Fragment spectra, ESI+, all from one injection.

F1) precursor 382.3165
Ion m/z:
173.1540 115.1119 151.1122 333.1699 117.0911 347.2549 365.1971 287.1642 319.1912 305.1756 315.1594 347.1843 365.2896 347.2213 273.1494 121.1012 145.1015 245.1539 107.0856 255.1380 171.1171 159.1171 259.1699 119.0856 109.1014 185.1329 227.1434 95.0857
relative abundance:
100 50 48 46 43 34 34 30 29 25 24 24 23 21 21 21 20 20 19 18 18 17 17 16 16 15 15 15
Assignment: C19H44NO6+; most likely C19H40O6 as [M+NH4]+. No structure assigned. Likely class: Organooxygen compounds. (p = 0.97). It comes off at 577 s.
Peak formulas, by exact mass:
365.2896 C19H41O6+
185.1329 C14H17+
173.1540 C10H21O2+
171.1171 C13H15+
159.1171 C12H15+
151.1122 C10H15O+
145.1015 C11H13+
121.1012 C9H13+
119.0856 C9H11+
117.0911 C6H13O2+
115.1119 C7H15O+
109.1014 C8H13+
107.0856 C8H11+
95.0857 C7H11+

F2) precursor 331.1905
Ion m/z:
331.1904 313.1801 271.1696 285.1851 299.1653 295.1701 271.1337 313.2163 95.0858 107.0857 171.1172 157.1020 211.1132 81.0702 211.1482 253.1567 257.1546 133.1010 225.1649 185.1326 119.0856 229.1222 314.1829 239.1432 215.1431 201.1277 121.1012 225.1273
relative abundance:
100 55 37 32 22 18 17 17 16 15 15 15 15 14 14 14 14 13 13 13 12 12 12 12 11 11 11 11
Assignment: Composition C20H27O4+; not identified further. (p = 1.00). It comes off at 577 s.
Peak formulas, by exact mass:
331.1904 precursor
313.1801 C20H25O3+
299.1653 C19H23O3+
295.1701 C20H23O2+
285.1851 C19H25O2+
271.1696 C18H23O2+
271.1337 C17H19O3+
257.1546 C17H21O2+
239.1432 C17H19O+
229.1222 C15H17O2+
225.1649 C17H21+
225.1273 C16H17O+
215.1431 C15H19O+
211.1482 C16H19+
201.1277 C14H17O+
185.1326 C14H17+
171.1172 C13H15+
157.1020 C12H13+
133.1010 C10H13+
121.1012 C9H13+
119.0856 C9H11+
107.0857 C8H11+
95.0858 C7H11+
81.0702 C6H9+

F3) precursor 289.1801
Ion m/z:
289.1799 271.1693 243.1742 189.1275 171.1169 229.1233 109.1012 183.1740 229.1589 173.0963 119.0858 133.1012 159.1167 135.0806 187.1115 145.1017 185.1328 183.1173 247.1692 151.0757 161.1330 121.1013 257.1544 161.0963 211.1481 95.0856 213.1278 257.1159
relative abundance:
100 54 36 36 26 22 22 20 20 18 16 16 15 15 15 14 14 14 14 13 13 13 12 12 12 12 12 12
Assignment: Composition C18H25O3+; not identified further. (p = 1.00). It comes off at 578 s.
Peak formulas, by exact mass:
289.1799 precursor
271.1693 C18H23O2+
257.1544 C17H21O2+
247.1692 C16H23O2+
243.1742 C17H23O+
229.1589 C16H21O+
229.1233 C15H17O2+
213.1278 C15H17O+
211.1481 C16H19+
189.1275 C13H17O+
187.1115 C13H15O+
185.1328 C14H17+
183.1173 C14H15+
173.0963 C12H13O+
171.1169 C13H15+
161.1330 C12H17+
161.0963 C11H13O+
159.1167 C12H15+
151.0757 C9H11O2+
145.1017 C11H13+
135.0806 C9H11O+
133.1012 C10H13+
121.1013 C9H13+
119.0858 C9H11+
109.1012 C8H13+
95.0856 C7H11+

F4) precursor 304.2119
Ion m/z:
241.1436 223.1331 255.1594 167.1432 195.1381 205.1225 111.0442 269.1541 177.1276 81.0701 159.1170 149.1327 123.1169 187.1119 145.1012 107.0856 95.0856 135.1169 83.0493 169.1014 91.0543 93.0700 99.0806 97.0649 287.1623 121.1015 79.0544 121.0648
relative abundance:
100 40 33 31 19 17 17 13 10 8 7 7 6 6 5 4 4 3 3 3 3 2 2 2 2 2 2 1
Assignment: C15H30NO5+; most likely C15H26O5 as [M+NH4]+. No structure assigned. (p = 0.98). It comes off at 575 s.
Peak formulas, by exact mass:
255.1594 C14H23O4+
241.1436 C13H21O4+
223.1331 C13H19O3+
205.1225 C13H17O2+
195.1381 C12H19O2+
187.1119 C13H15O+
177.1276 C12H17O+
167.1432 C11H19O+
159.1170 C12H15+
149.1327 C11H17+
145.1012 C11H13+
123.1169 C9H15+
111.0442 C6H7O2+
81.0701 C6H9+

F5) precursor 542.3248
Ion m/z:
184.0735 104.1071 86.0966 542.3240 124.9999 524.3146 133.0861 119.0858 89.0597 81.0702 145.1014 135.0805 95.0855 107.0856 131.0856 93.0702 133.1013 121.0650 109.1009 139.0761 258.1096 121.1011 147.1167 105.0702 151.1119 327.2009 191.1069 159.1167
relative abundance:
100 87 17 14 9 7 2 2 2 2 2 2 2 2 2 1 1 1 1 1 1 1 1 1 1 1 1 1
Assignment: Lipid: LPC 20:5 (C28H48NO7P, [M+H]+). Double-bond position and branching are not determined. It comes off at 576 s.
Peak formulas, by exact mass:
542.3240 precursor
524.3146 C28H47NO6P+
184.0735 C5H15NO4P+
124.9999 C2H6O4P+
104.1071 C5H14NO+
86.0966 C5H12N+

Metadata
Source given for the study: Ocean Environmental Samples
MS platform: Q Exactive
This injection: method: Q Exactive LC-MS
Project: 220420 PlumesBlooms EnvMetabOrbi
